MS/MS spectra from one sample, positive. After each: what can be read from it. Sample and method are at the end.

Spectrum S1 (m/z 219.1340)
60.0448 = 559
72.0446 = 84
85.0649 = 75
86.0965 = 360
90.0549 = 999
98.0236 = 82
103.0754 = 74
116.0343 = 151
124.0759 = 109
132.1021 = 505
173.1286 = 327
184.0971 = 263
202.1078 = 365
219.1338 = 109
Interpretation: Ion C9H19N2O4+, likely [M+H]+ of C9H18N2O4; structure open. Confidence 0.95. Elutes at 0.6 min.
Possible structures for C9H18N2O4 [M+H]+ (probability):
- Pantothenamide, CC(C)(CO)C(O)C(=O)NCCC(N)=O 47%
- CC(C)(CN)C(O)C(=O)NCCC(=O)O 4%
- other 49%
Peak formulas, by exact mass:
- 219.1338 precursor
- 202.1078 C9H16NO4+
- 184.0971 C9H14NO3+
- 173.1286 C8H17N2O2+
- 132.1021 C6H14NO2+
- 124.0759 C7H10NO+
- 116.0343 C4H6NO3+
- 103.0754 C5H11O2+
- 98.0236 C4H4NO2+
- 90.0549 C3H8NO2+
- 86.0965 C5H12N+
- 85.0649 C5H9O+
- 72.0446 C3H6NO+
- 60.0448 C2H6NO+

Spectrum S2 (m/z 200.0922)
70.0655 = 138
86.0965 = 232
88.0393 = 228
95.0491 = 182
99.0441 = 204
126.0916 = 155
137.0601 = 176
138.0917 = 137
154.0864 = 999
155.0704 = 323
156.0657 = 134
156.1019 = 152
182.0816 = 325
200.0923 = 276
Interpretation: Composition C9H14NO4+; not identified further. Confidence 0.99. Elutes at 0.6 min.
Peak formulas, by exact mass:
- 200.0923 precursor
- 182.0816 C9H12NO3+
- 156.1019 C8H14NO2+
- 156.0657 C7H10NO3+
- 155.0704 C8H11O3+
- 154.0864 C8H12NO2+
- 138.0917 C8H12NO+
- 137.0601 C8H9O2+
- 126.0916 C7H12NO+
- 99.0441 C5H7O2+
- 95.0491 C6H7O+
- 88.0393 C3H6NO2+
- 86.0965 C5H12N+
- 70.0655 C4H8N+

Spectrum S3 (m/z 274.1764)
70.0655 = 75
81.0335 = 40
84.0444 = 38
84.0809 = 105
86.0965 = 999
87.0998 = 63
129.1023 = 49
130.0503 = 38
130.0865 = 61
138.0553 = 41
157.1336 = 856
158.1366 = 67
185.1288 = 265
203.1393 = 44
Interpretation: Ion C12H24N3O4+, likely [M+H]+ of C12H23N3O4; structure open. Confidence 0.98. Elutes at 0.6 min.
Peak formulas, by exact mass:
- 203.1393 C9H19N2O3+
- 185.1288 C9H17N2O2+
- 157.1336 C8H17N2O+
- 138.0553 C7H8NO2+
- 130.0865 C6H12NO2+
- 129.1023 C6H13N2O+
- 86.0965 C5H12N+
- 84.0809 C5H10N+
- 81.0335 C5H5O+
- 70.0655 C4H8N+

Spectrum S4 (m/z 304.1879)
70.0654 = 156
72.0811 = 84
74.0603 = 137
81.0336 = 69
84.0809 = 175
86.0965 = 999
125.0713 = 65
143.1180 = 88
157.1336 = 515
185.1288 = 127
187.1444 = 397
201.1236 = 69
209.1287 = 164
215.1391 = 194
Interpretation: Ion C13H26N3O5+, likely [M+H]+ of C13H25N3O5; structure open. Confidence 0.97. Elutes at 0.6 min.
Possible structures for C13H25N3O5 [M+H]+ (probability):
- Ile-Ala-Thr, CCC(C)C(N)C(=O)NC(C)C(=O)NC(C(=O)O)C(C)O 24%
- Leu-Ala-Thr, CC(C)CC(N)C(=O)NC(C)C(=O)NC(C(=O)O)C(C)O 6%
- other 70%
Peak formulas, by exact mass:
- 215.1391 C10H19N2O3+
- 209.1287 C11H17N2O2+
- 201.1236 C9H17N2O3+
- 187.1444 C9H19N2O2+
- 185.1288 C9H17N2O2+
- 157.1336 C8H17N2O+
- 143.1180 C7H15N2O+
- 125.0713 C6H9N2O+
- 86.0965 C5H12N+
- 84.0809 C5H10N+
- 81.0336 C5H5O+
- 74.0603 C3H8NO+
- 72.0811 C4H10N+
- 70.0654 C4H8N+

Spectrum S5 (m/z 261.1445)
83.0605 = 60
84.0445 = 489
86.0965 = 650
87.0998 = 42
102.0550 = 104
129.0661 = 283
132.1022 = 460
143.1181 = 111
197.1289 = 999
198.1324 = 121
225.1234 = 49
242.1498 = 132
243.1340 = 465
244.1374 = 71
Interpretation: Ion C11H21N2O5+, likely [M+H]+ of C11H20N2O5; structure open. Confidence 0.98. Elutes at 0.6 min.
Possible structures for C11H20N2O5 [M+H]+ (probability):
- glutamylisoleucine, CCC(C)C(NC(=O)C(N)CCC(=O)O)C(=O)O 43%
- Glu-Leu, CC(C)CC(NC(=O)C(N)CCC(=O)O)C(=O)O 3%
- gamma-Glu-Ile, CCC(C)C(NC(=O)CCC(N)C(=O)O)C(=O)O 3%
- other 51%
Peak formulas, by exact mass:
- 243.1340 C11H19N2O4+
- 225.1234 C11H17N2O3+
- 197.1289 C10H17N2O2+
- 143.1181 C7H15N2O+
- 132.1022 C6H14NO2+
- 129.0661 C5H9N2O2+
- 102.0550 C4H8NO2+
- 86.0965 C5H12N+
- 84.0445 C4H6NO+
- 83.0605 C4H7N2+

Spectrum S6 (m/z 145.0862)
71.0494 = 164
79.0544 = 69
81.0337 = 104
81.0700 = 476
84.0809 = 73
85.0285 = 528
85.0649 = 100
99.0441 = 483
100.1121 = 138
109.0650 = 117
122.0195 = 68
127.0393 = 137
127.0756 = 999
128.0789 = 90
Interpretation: Ion C7H13O3+, likely [M+H]+ of C7H12O3; structure open. Confidence 0.96. Elutes at 0.6 min.
Possible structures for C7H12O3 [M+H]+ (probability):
- 3-(oxolan-2-yl)propanoic acid, O=C(O)CCC1CCCO1 6%
- 5-(2-hydroxypropyl)oxolan-2-one, CC(O)CC1CCC(=O)O1 4%
- other 90%
Peak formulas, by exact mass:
- 127.0756 C7H11O2+
- 109.0650 C7H9O+
- 99.0441 C5H7O2+
- 85.0649 C5H9O+
- 85.0285 C4H5O2+
- 81.0700 C6H9+
- 81.0337 C5H5O+
- 79.0544 C6H7+
- 71.0494 C4H7O+

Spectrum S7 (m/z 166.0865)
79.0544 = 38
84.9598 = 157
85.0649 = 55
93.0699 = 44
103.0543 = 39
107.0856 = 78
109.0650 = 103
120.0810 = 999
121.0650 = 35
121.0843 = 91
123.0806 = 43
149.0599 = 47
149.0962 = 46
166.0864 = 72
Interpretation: Composition C9H12NO2+; not identified further. Confidence 1.00. Elutes at 0.7 min.
Peak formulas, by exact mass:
- 166.0864 precursor
- 149.0599 C9H9O2+
- 123.0806 C8H11O+
- 120.0810 C8H10N+
- 109.0650 C7H9O+
- 107.0856 C8H11+
- 93.0699 C7H9+
- 85.0649 C5H9O+

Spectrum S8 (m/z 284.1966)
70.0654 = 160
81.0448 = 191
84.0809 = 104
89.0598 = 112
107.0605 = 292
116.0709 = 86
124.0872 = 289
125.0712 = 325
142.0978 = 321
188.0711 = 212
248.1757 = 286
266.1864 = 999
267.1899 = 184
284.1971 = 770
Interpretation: Ion C14H26N3O3+, likely [M+H]+ of C14H25N3O3; structure open. Confidence 0.89. Elutes at 0.7 min.
Possible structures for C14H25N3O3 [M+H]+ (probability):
- CCCCCC(O)CC(=O)NC(CO)Cc1cnc[nH]1 (in silico) 6%
- O=C(CCCCCCCO)NC(CO)Cc1cnc[nH]1 (in silico) 3%
- CCC(O)CCCCC(=O)NC(CO)Cc1cnc[nH]1 (in silico) 3%
- other 88%
Peak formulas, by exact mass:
- 284.1971 precursor
- 266.1864 C14H24N3O2+
- 248.1757 C14H22N3O+
- 142.0978 C6H12N3O+
- 125.0712 C6H9N2O+
- 124.0872 C6H10N3+
- 116.0709 C5H10NO2+
- 107.0605 C6H7N2+
- 84.0809 C5H10N+
- 81.0448 C4H5N2+
- 70.0654 C4H8N+

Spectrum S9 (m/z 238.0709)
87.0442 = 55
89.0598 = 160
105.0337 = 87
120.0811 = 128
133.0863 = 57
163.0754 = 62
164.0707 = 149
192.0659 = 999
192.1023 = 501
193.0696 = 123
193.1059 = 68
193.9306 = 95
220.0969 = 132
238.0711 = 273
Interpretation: Ion C11H12NO5+, likely [M+H]+ of C11H11NO5; structure open. Confidence 0.91. Elutes at 0.7 min.
Peak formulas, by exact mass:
- 238.0711 precursor
- 192.0659 C10H10NO3+
- 164.0707 C9H10NO2+
- 163.0754 C10H11O2+
- 120.0811 C8H10N+
- 105.0337 C7H5O+
- 87.0442 C4H7O2+

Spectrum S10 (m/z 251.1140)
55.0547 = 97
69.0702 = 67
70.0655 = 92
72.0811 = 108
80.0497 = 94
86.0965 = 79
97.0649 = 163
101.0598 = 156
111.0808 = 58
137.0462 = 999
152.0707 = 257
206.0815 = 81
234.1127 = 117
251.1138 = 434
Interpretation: Ion C11H15N4O3+, likely [M+H]+ of C11H14N4O3; structure open. Confidence 0.98. Elutes at 0.7 min.
Possible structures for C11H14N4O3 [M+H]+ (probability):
- O=c1[nH]cnc2c1ncn2C1CC(CO)C1CO 7%
- Aristeromycin M, CC1CC(n2cnc3c(=O)[nH]cnc32)C(O)C1O 5%
- other 88%
Peak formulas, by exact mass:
- 251.1138 precursor
- 152.0707 C8H10NO2+
- 137.0462 C5H5N4O+
- 111.0808 C7H11O+
- 101.0598 C5H9O2+
- 97.0649 C6H9O+
- 86.0965 C5H12N+
- 80.0497 C5H6N+
- 72.0811 C4H10N+
- 70.0655 C4H8N+
- 69.0702 C5H9+
- 55.0547 C4H7+

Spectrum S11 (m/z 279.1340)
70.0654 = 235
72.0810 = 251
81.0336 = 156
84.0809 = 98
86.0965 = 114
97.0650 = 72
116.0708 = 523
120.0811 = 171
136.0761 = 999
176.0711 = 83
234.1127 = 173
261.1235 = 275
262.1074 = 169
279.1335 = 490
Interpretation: Ion C14H19N2O4+, likely [M+H]+ of C14H18N2O4; structure open. Confidence 0.95. Elutes at 0.7 min.
Possible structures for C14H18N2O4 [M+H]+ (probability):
- tyrosyl-proline, NC(Cc1ccc(O)cc1)C(=O)N1CCCC1C(=O)O 30%
- other 70%
Peak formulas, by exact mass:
- 279.1335 precursor
- 262.1074 C14H16NO4+
- 261.1235 C14H17N2O3+
- 234.1127 C13H16NO3+
- 176.0711 C10H10NO2+
- 136.0761 C8H10NO+
- 120.0811 C8H10N+
- 116.0708 C5H10NO2+
- 97.0650 C6H9O+
- 86.0965 C5H12N+
- 84.0809 C5H10N+
- 81.0336 C5H5O+
- 72.0810 C4H10N+
- 70.0654 C4H8N+

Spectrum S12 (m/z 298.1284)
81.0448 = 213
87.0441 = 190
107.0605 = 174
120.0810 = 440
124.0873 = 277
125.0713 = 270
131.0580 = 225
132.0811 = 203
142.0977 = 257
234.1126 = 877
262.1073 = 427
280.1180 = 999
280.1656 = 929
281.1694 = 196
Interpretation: Ion C14H20NO6+, likely [M+H]+ of C14H19NO6; structure open. Confidence 0.93. Elutes at 0.7 min.
Possible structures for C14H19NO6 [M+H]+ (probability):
- O=C(O)C(Cc1ccccc1)NCC1(O)OCC(O)C1O 8%
- O=C(O)C(Cc1ccccc1)NCC(=O)C(O)C(O)CO 6%
- other 86%
Peak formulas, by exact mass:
- 280.1180 C14H18NO5+
- 262.1073 C14H16NO4+
- 234.1126 C13H16NO3+
- 132.0811 C9H10N+
- 120.0810 C8H10N+
- 87.0441 C4H7O2+

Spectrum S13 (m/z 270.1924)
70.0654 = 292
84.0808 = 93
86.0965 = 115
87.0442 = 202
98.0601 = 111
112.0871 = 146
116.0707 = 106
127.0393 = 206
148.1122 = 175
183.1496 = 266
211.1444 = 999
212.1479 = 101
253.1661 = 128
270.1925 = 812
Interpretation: Ion C12H24N5O2+, likely [M+H]+ of C12H23N5O2; structure open. Confidence 0.76. Elutes at 0.8 min.
Possible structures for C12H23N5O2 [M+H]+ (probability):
- cyclo(L-Leu-Arg), CC(C)CC1NC(=O)C(CCCNC(=N)N)NC1=O 32%
- CCC(C)C1NC(=O)C(CCCNC(=N)N)NC1=O (in silico) 5%
- other 63%
Peak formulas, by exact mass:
- 270.1925 precursor
- 253.1661 C12H21N4O2+
- 211.1444 C11H19N2O2+
- 183.1496 C10H19N2O+
- 148.1122 C10H14N+
- 116.0707 C5H10NO2+
- 112.0871 C5H10N3+
- 98.0601 C5H8NO+
- 87.0442 C4H7O2+
- 86.0965 C5H12N+
- 84.0808 C5H10N+
- 70.0654 C4H8N+

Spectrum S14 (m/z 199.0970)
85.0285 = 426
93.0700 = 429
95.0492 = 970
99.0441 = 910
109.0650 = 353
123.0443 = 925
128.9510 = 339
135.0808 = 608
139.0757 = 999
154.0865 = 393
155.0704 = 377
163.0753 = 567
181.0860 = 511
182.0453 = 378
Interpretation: Formula only (level 4): ion C10H15O4+; adduct uncertain. Elutes at 0.8 min.
Peak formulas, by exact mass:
- 181.0860 C10H13O3+
- 163.0753 C10H11O2+
- 155.0704 C8H11O3+
- 139.0757 C8H11O2+
- 135.0808 C9H11O+
- 123.0443 C7H7O2+
- 109.0650 C7H9O+
- 99.0441 C5H7O2+
- 95.0492 C6H7O+
- 93.0700 C7H9+
- 85.0285 C4H5O2+

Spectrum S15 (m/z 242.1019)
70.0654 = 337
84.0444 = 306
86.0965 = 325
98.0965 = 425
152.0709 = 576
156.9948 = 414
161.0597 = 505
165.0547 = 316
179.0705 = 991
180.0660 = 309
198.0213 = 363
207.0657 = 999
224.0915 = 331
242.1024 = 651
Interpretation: Composition C11H16NO5+; not identified further. Confidence 0.91. Elutes at 0.8 min.
Peak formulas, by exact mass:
- 242.1024 precursor
- 224.0915 C11H14NO4+
- 207.0657 C11H11O4+
- 180.0660 C9H10NO3+
- 179.0705 C10H11O3+
- 165.0547 C9H9O3+
- 161.0597 C10H9O2+
- 152.0709 C8H10NO2+
- 98.0965 C6H12N+
- 86.0965 C5H12N+
- 84.0444 C4H6NO+
- 70.0654 C4H8N+

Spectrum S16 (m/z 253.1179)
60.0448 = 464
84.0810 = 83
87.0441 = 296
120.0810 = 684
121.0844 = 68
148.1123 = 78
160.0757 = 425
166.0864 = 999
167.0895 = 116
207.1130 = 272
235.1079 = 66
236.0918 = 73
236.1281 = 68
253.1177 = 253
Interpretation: Tentative: Ser-phe (C12H16N2O4, [M+H]+), NC(CO)C(=O)NC(Cc1ccccc1)C(=O)O, or a close isomer. Elutes at 0.9 min.
Peak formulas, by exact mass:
- 253.1177 precursor
- 235.1079 C12H15N2O3+
- 207.1130 C11H15N2O2+
- 166.0864 C9H12NO2+
- 120.0810 C8H10N+
- 84.0810 C5H10N+
- 60.0448 C2H6NO+

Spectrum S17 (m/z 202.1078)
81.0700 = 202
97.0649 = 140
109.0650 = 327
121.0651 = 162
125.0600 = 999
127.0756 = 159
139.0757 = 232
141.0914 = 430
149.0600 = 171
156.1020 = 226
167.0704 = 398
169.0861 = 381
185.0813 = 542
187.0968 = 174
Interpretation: Composition C9H16NO4+; not identified further. Confidence 0.98. Elutes at 0.9 min.
Peak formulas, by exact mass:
- 185.0813 C9H13O4+
- 167.0704 C9H11O3+
- 156.1020 C8H14NO2+
- 149.0600 C9H9O2+
- 141.0914 C8H13O2+
- 139.0757 C8H11O2+
- 127.0756 C7H11O2+
- 125.0600 C7H9O2+
- 121.0651 C8H9O+
- 109.0650 C7H9O+
- 97.0649 C6H9O+
- 81.0700 C6H9+

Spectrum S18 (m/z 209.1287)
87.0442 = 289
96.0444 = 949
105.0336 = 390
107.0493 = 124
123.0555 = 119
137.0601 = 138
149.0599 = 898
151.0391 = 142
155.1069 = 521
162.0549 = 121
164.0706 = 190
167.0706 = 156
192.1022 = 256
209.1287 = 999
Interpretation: Composition C11H17N2O2+; not identified further. Confidence 0.93. Elutes at 1.0 min.
Peak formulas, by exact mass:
- 209.1287 precursor
- 192.1022 C11H14NO2+
- 164.0706 C9H10NO2+
- 155.1069 C9H15O2+
- 149.0599 C9H9O2+
- 137.0601 C8H9O2+
- 123.0555 C6H7N2O+
- 107.0493 C7H7O+
- 105.0336 C7H5O+
- 96.0444 C5H6NO+
- 87.0442 C4H7O2+

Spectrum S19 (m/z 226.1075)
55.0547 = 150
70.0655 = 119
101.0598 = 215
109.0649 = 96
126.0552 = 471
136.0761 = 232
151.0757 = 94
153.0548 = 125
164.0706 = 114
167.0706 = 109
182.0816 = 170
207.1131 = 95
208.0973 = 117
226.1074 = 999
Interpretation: Ion C11H16NO4+, likely [M+H]+ of C11H15NO4; structure open. Confidence 0.91. Elutes at 1.0 min.
Peak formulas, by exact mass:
- 226.1074 precursor
- 208.0973 C11H14NO3+
- 182.0816 C9H12NO3+
- 167.0706 C9H11O3+
- 164.0706 C9H10NO2+
- 153.0548 C8H9O3+
- 151.0757 C9H11O2+
- 136.0761 C8H10NO+
- 126.0552 C6H8NO2+
- 109.0649 C7H9O+
- 101.0598 C5H9O2+
- 70.0655 C4H8N+
- 55.0547 C4H7+

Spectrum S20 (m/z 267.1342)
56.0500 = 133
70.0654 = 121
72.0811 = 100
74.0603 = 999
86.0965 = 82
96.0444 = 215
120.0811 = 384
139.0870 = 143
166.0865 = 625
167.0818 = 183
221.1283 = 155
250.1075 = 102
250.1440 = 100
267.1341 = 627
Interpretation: Level 3: C13H18N2O4 | [M+H]+ | H-Thr-Phe-OH or isomer | CC(O)C(N)C(=O)NC(Cc1ccccc1)C(=O)O. Elutes at 1.0 min.
Peak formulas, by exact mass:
- 267.1341 precursor
- 221.1283 C12H17N2O2+
- 166.0865 C9H12NO2+
- 120.0811 C8H10N+
- 96.0444 C5H6NO+
- 86.0965 C5H12N+
- 74.0603 C3H8NO+
- 72.0811 C4H10N+
- 70.0654 C4H8N+
- 56.0500 C3H6N+

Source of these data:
Species: Homo sapiens
Instrument: Q Exactive
Study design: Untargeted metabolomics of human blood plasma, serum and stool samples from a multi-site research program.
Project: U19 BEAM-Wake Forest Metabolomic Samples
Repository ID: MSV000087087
